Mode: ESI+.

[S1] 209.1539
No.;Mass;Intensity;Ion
1;79.055;0.25;C6H7+ (C7H14O2 lost)
2;81.070;0.35;C6H9+ (C7H12O2 lost)
3;83.049;0.30;C5H7O+ (C8H14O lost)
4;91.054;0.22;C7H7+ (C6H14O2 lost)
5;93.070;0.43;C7H9+ (C6H12O2 lost)
6;95.049;0.19;C6H7O+ (C7H14O lost)
7;95.086;0.52;C7H11+ (C6H10O2 lost)
8;105.070;0.20;C8H9+ (C5H12O2 lost)
9;106.041;0.18;C7H6O+•
10;107.086;0.97;C8H11+ (C5H10O2 lost)
11;109.101;0.31;C8H13+ (C5H8O2 lost)
12;111.081;0.18;C7H11O+ (C6H10O lost)
13;121.065;0.43;C8H9O+ (C5H12O lost)
14;121.101;0.45;C9H13+ (C4H8O2 lost)
15;125.096;0.24;C8H13O+ (C5H8O lost)
16;131.086;0.20;C10H11+ (C3H10O2 lost)
17;133.101;0.26;C10H13+ (C3H8O2 lost)
18;135.081;0.37;C9H11O+ (C4H10O lost)
19;147.117;0.20;C11H15+ (C2H6O2 lost)
20;149.060;0.29;
21;149.096;0.54;C10H13O+ (C3H8O lost)
22;149.133;0.36;C11H17+ (C2H4O2 lost)
23;151.112;0.32;C10H15O+ (C3H6O lost)
24;153.091;0.17;C9H13O2+ (C4H8 lost)
25;163.148;0.34;C12H19+ (CH2O2 lost)
26;173.133;0.41;C13H17+ (2 H2O lost)
27;191.143;0.89;C13H19O+ (H2O lost)
28;209.154;1.00;precursor
-> The ion is C13H21O2+. Retention 8.8 min.

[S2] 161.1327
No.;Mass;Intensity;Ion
1;79.054;0.05;C6H7+ (C6H10 lost)
2;81.070;0.01;
3;91.054;0.06;C7H7+ (C5H10 lost)
4;93.070;0.02;
5;95.049;0.02;
6;103.054;0.07;C8H7+ (C4H10 lost)
7;105.070;0.52;C8H9+ (C4H8 lost)
8;115.054;0.09;
9;117.070;0.02;
10;118.041;0.04;
11;119.086;1.00;C9H11+ (C3H6 lost)
12;121.101;0.03;
13;131.049;0.01;
14;131.086;0.02;
15;133.065;0.20;
16;133.101;0.20;C10H13+ (C2H4 lost)
17;143.061;0.02;
18;146.036;0.01;
19;146.109;0.01;
20;159.117;0.01;
21;161.133;0.31;precursor
-> The ion is C12H17+. Retention 8.7 min.
Ranked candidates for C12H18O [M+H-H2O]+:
1-ethenyl-2-methyl-5-prop-1-en-2-ylcyclohex-2-en-1-ol, C=CC1(O)CC(C(=C)C)CC=C1C (7%)
CC1(C)C2CC=C(C3(O)CC3)C1C2 (7%)
3-(6,6-dimethyl-2-bicyclo[3.1.1]hept-2-enyl)prop-2-en-1-ol, CC1(C)C2CC=C(C=CCO)C1C2 (4%)
4,7-dimethyl-2,3,4,4a,5,6-hexahydronaphthalen-2-ol, CC1=CC2=CC(O)CC(C)C2CC1 (3%)
none of these (79%)

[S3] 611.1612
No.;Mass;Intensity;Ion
1;71.049;0.06;C4H7O+
2;85.029;0.08;C4H5O2+
3;129.055;0.01;
4;167.034;0.01;
5;195.029;0.01;
6;283.060;0.05;C16H11O5+
7;286.047;0.01;
8;287.055;0.01;
9;299.055;0.12;C16H11O6+
10;300.062;0.04;
11;311.054;0.08;C17H11O6+
12;313.034;0.01;
13;313.070;0.02;
14;315.049;0.05;C16H11O7+
15;323.055;0.01;
16;327.050;0.02;
17;329.065;1.00;C17H13O7+
18;337.070;0.01;
19;339.050;0.03;
20;341.066;0.02;
21;369.061;0.01;
22;385.054;0.02;
23;393.060;0.01;
24;411.071;0.06;
25;429.082;0.15;C21H17O10+ (C6H14O6 lost)
26;447.092;0.06;C21H19O11+ (C6H12O5 lost)
27;465.103;0.10;C21H21O12+ (C6H10O4 lost)
-> The ion is C27H31O16+. Likely class: Flavonoids. Retention 8.7 min.

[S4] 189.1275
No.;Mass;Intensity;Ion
1;81.070;0.02;C6H9+ (C7H8O lost)
2;91.054;0.04;C7H7+ (C6H10O lost)
3;93.070;0.02;C7H9+ (C6H8O lost)
4;95.049;0.02;C6H7O+ (C7H10 lost)
5;105.070;0.13;C8H9+ (C5H8O lost)
6;107.086;0.03;C8H11+ (C5H6O lost)
7;119.086;0.27;C9H11+ (C4H6O lost)
8;128.062;0.04;C10H8+•
9;129.070;0.12;C10H9+ (C3H8O lost)
10;131.086;0.08;C10H11+ (C3H6O lost)
11;133.065;0.04;C9H9O+ (C4H8 lost)
12;133.101;0.10;C10H13+ (C3H4O lost)
13;135.081;0.04;C9H11O+ (C4H6 lost)
14;143.086;0.04;C11H11+ (C2H6O lost)
15;145.101;0.04;C11H13+ (C2H4O lost)
16;147.081;0.16;C10H11O+ (C3H6 lost)
17;147.117;0.17;C11H15+ (C2H2O lost)
18;156.094;0.14;C12H12+•
19;157.065;0.09;
20;159.081;0.07;C11H11O+ (C2H6 lost)
21;159.117;0.02;C12H15+ (CH2O lost)
22;160.089;0.05;C11H12O+•
23;161.096;0.08;C11H13O+ (C2H4 lost)
24;161.133;0.20;C12H17+ (CO lost)
25;171.117;0.24;C13H15+ (H2O lost)
26;174.068;0.06;
27;174.104;0.23;C12H14O+•
28;189.128;1.00;precursor
-> The ion is C13H17O+. Retention 8.7 min.

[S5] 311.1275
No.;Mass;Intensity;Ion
1;105.070;0.06;C8H9+
2;122.036;0.05;
3;133.065;0.05;C9H9O+ (C10H10O3 lost)
4;137.060;0.92;C8H9O2+ (C11H10O2 lost)
5;149.060;0.05;C9H9O2+ (C10H10O2 lost)
6;155.049;0.07;C11H7O+ (C8H12O3 lost)
7;159.081;0.09;C11H11O+ (C8H8O3 lost)
8;161.060;0.11;C10H9O2+ (C9H10O2 lost)
9;177.018;0.09;C9H5O4+ (C10H14 lost)
10;187.076;0.27;C12H11O2+ (C7H8O2 lost)
11;190.078;0.10;
12;191.086;0.38;C15H11+ (C4H8O4 lost)
13;201.147;0.18;
14;218.073;0.08;
15;219.081;0.59;C16H11O+ (C3H8O3 lost)
16;220.088;0.05;
17;236.084;0.12;C16H12O2+•
18;247.076;0.27;C17H11O2+ (C2H8O2 lost)
19;251.107;1.00;C17H15O2+ (C2H4O2 lost)
20;253.085;0.05;C16H13O3+ (C3H6O lost)
21;264.078;0.10;C17H12O3+•
22;279.102;0.67;C18H15O3+ (CH4O lost)
23;281.081;0.09;C17H13O4+ (C2H6 lost)
24;283.060;0.09;
25;293.194;0.08;
26;294.199;0.05;
27;296.104;0.12;C18H16O4+•
28;311.125;0.56;precursor
-> The ion is C19H19O4+. Retention 8.7 min.

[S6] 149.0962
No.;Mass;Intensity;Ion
1;77.039;0.01;
2;79.055;0.07;C6H7+ (C4H6O lost)
3;81.070;0.01;
4;89.039;0.01;
5;91.054;0.27;C7H7+ (C3H6O lost)
6;93.070;0.17;C7H9+ (C3H4O lost)
7;95.049;0.04;C6H7O+ (C4H6 lost)
8;103.054;0.04;C8H7+ (C2H6O lost)
9;105.070;0.20;C8H9+ (C2H4O lost)
10;106.041;0.01;
11;106.078;0.01;
12;107.049;0.02;C7H7O+ (C3H6 lost)
13;107.086;0.06;C8H11+ (C2H2O lost)
14;109.065;0.04;C7H9O+ (C3H4 lost)
15;115.054;0.03;C9H7+ (CH6O lost)
16;116.062;0.10;C9H8+•
17;119.086;0.04;C9H11+ (CH2O lost)
18;121.065;0.15;C8H9O+ (C2H4 lost)
19;121.101;0.35;C9H13+ (CO lost)
20;123.081;0.07;C8H11O+ (C2H2 lost)
21;128.062;0.01;
22;129.070;0.05;
23;131.086;0.23;C10H11+ (H2O lost)
24;133.076;0.01;
25;134.037;0.01;
26;134.073;0.02;
27;147.081;0.03;
28;149.096;1.00;precursor
-> The ion is C10H13O+. Retention 8.7 min.

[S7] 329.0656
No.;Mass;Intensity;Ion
1;72.081;0.01;
2;81.034;0.01;C5H5O+
3;85.029;0.01;C4H5O2+
4;95.049;0.01;C6H7O+
5;109.029;0.01;C6H5O2+
6;121.029;0.01;C7H5O2+
7;137.024;0.02;C7H5O3+ (C10H8O4 lost)
8;144.065;0.01;
9;149.024;0.01;C8H5O3+ (C9H8O4 lost)
10;149.096;0.01;
11;153.018;0.01;C7H5O4+ (C10H8O3 lost)
12;161.024;0.01;C9H5O3+ (C8H8O4 lost)
13;167.034;0.05;C8H7O4+ (C9H6O3 lost)
14;177.019;0.01;C9H5O4+ (C8H8O3 lost)
15;195.029;0.03;C9H7O5+ (C8H6O2 lost)
16;241.050;0.01;C14H9O4+ (C3H4O3 lost)
17;245.045;0.01;C13H9O5+ (C4H4O2 lost)
18;255.066;0.02;C15H11O4+ (C2H2O3 lost)
19;272.068;0.01;
20;282.206;0.02;
21;283.060;0.11;C16H11O5+ (CH2O2 lost)
22;283.209;0.01;
23;286.047;0.03;C15H10O6+•
24;299.055;0.06;C16H11O6+ (CH2O lost)
25;300.062;0.12;C16H12O6+•
26;301.068;0.02;
27;311.055;0.08;C17H11O6+ (H2O lost)
28;329.066;1.00;precursor
-> The ion is C17H13O7+. May be an in-source fragment. Retention 8.8 min.

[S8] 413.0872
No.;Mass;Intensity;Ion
1;137.024;0.04;
2;165.018;0.07;C8H5O4+
3;183.029;0.05;C8H7O5+
4;283.060;0.06;C16H11O5+ (C5H6O4 lost)
5;287.055;0.21;C15H11O6+ (C6H6O3 lost)
6;295.060;0.04;C17H11O5+ (C4H6O4 lost)
7;297.075;0.08;C17H13O5+ (C4H4O4 lost)
8;299.055;1.00;C16H11O6+ (C5H6O3 lost)
9;300.063;0.03;
10;311.055;0.17;C17H11O6+ (C4H6O3 lost)
11;313.034;0.03;
12;313.069;0.18;
13;323.055;0.19;C18H11O6+ (C3H6O3 lost)
14;325.070;0.18;C18H13O6+ (C3H4O3 lost)
15;327.050;0.07;C17H11O7+ (C4H6O2 lost)
16;329.066;0.25;C17H13O7+ (C4H4O2 lost)
17;339.049;0.11;C18H11O7+ (C3H6O2 lost)
18;339.087;0.35;C19H15O6+ (C2H2O3 lost)
19;341.066;0.04;
20;349.071;0.06;C20H13O6+ (CH2O2 + H2O lost)
21;351.050;0.04;
22;353.066;0.10;C19H13O7+ (C2H4O2 lost)
23;367.082;0.22;C20H15O7+ (CH2O2 lost)
24;369.061;0.10;C19H13O8+ (C2H4O lost)
25;377.066;0.06;C21H13O7+ (2 H2O lost)
26;385.093;0.04;C20H17O8+ (CO lost)
27;395.076;0.61;C21H15O8+ (H2O lost)
28;413.086;0.36;precursor
-> The ion is C21H17O9+. May be an in-source fragment. Retention 8.8 min.

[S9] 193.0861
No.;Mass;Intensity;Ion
1;79.054;0.08;C6H7+ (C5H6O3 lost)
2;81.034;0.07;C5H5O+ (C6H8O2 lost)
3;81.070;0.03;
4;91.054;0.06;C7H7+ (C4H6O3 lost)
5;93.070;0.02;
6;95.049;0.06;C6H7O+ (C5H6O2 lost)
7;103.054;0.08;C8H7+ (C3H6O3 lost)
8;105.070;0.85;C8H9+ (C3H4O3 lost)
9;107.086;0.03;
10;109.065;0.02;
11;109.102;0.03;
12;115.054;0.16;C9H7+ (C2H6O3 lost)
13;118.041;0.05;
14;119.086;0.05;C9H11+ (C2H2O3 lost)
15;121.101;0.02;
16;131.049;0.03;
17;133.065;0.87;C9H9O+ (C2H4O2 lost)
18;133.101;0.07;
19;135.117;0.03;
20;137.096;0.03;
21;143.049;0.02;
22;143.061;0.05;
23;147.117;0.03;
24;161.060;1.00;C10H9O2+ (CH4O lost)
25;165.091;0.03;
26;175.112;0.03;
27;175.148;0.02;
28;193.086;0.30;precursor
-> The ion is C11H13O3+. Retention 8.7 min.

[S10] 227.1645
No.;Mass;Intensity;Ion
1;71.050;0.26;C4H7O+ (C9H16O2 lost)
2;79.055;0.35;C6H7+ (C7H16O3 lost)
3;81.070;0.51;C6H9+ (C7H14O3 lost)
4;83.049;0.19;C5H7O+ (C8H16O2 lost)
5;83.086;0.17;C6H11+ (C7H12O3 lost)
6;93.070;0.43;C7H9+ (C6H14O3 lost)
7;95.086;0.46;C7H11+ (C6H12O3 lost)
8;97.101;0.25;C7H13+ (C6H10O3 lost)
9;105.070;0.18;C8H9+ (C5H14O3 lost)
10;107.086;1.00;C8H11+ (C5H12O3 lost)
11;109.101;0.39;C8H13+ (C5H10O3 lost)
12;111.081;0.19;C7H11O+ (C6H12O2 lost)
13;121.065;0.16;C8H9O+ (C5H14O2 lost)
14;121.101;0.39;C9H13+ (C4H10O3 lost)
15;123.117;0.15;C9H15+ (C4H8O3 lost)
16;125.096;0.26;C8H13O+ (C5H10O2 lost)
17;131.086;0.16;C10H11+ (C3H12O3 lost)
18;133.101;0.19;C10H13+ (C3H10O3 lost)
19;135.081;0.27;
20;147.117;0.19;C11H15+ (C2H8O3 lost)
21;149.096;0.19;C10H13O+ (C3H10O2 lost)
22;149.133;0.17;C11H17+ (C2H6O3 lost)
23;151.112;0.26;C10H15O+ (C3H8O2 lost)
24;163.148;0.25;C12H19+ (CH2O2 + H2O lost)
25;165.128;0.15;C11H17O+ (C2H6O2 lost)
26;173.133;0.31;C13H17+ (3 H2O lost)
27;191.143;0.36;C13H19O+ (2 H2O lost)
28;209.154;0.17;C13H21O2+ (H2O lost)
-> The ion is C13H23O3+. Retention 8.8 min.

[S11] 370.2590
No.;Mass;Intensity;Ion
1;70.066;0.10;C4H8N+
2;72.045;0.30;C3H6NO+
3;74.060;0.13;C3H8NO+
4;79.055;0.07;C6H7+
5;81.034;0.08;C5H5O+
6;81.070;0.17;C6H9+
7;83.086;0.11;C6H11+
8;86.060;0.24;C4H8NO+
9;88.076;0.26;C4H10NO+
10;91.054;0.07;C7H7+
11;93.070;0.08;C7H9+
12;95.086;0.09;C7H11+
13;97.101;0.16;C7H13+
14;98.060;0.07;C5H8NO+
15;107.086;0.07;C8H11+
16;114.092;0.55;C6H12NO+
17;116.071;0.09;C5H10NO2+
18;125.096;0.11;C8H13O+
19;132.102;1.00;C6H14NO2+
20;166.123;0.11;C10H16NO+
21;184.134;0.42;C10H18NO2+ (C10H18O3 lost)
22;193.123;0.16;C12H17O2+ (C8H19NO3 lost)
23;211.133;0.39;C12H19O3+ (C8H17NO2 lost)
24;258.170;0.12;C13H24NO4+ (C7H12O lost)
25;291.195;0.08;C18H27O3+ (C2H9NO2 lost)
26;352.251;0.07;
27;353.244;0.07;
28;370.262;0.18;precursor
-> The ion is C20H36NO5+. Retention 8.7 min.

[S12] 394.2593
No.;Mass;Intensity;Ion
1;70.065;0.18;C4H8N+
2;71.049;0.04;C4H7O+
3;81.070;0.23;C6H9+
4;85.065;0.09;C5H9O+
5;91.054;0.07;C7H7+
6;105.070;0.03;C8H9+
7;107.086;0.04;C8H11+
8;109.101;0.05;C8H13+
9;117.070;0.04;C9H9+
10;123.117;0.09;C9H15+
11;133.101;0.11;C10H13+
12;145.065;0.06;C10H9O+
13;149.060;0.04;C9H9O2+
14;151.112;0.07;C10H15O+
15;163.076;0.07;C10H11O2+
16;164.071;0.51;C9H10NO2+
17;169.122;0.05;C10H17O2+
18;180.102;0.10;C10H14NO2+
19;187.133;0.19;C10H19O3+
20;215.165;0.04;C12H23O3+ (C10H13NO2 lost)
21;298.144;0.06;
22;316.155;0.03;
23;323.055;0.05;
24;326.139;0.05;
25;348.218;0.23;C20H30NO4+ (C2H6O lost)
26;376.176;0.21;
27;376.247;0.04;
28;394.261;1.00;precursor
-> The ion is C22H36NO5+. Retention 8.7 min.

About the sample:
Study organism: Solanum lycopersicum
Acquired on: Q Exactive
Preparation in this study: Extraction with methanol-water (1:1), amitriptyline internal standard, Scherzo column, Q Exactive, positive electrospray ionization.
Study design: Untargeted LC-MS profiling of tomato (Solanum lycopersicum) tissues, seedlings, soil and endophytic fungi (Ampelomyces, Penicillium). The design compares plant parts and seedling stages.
Material: soil
Method: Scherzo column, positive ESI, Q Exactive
Extract: methanol-water (1:1)
Title: Tomato Endophyte Positive Mode
Tags: Tomato, Endophyte
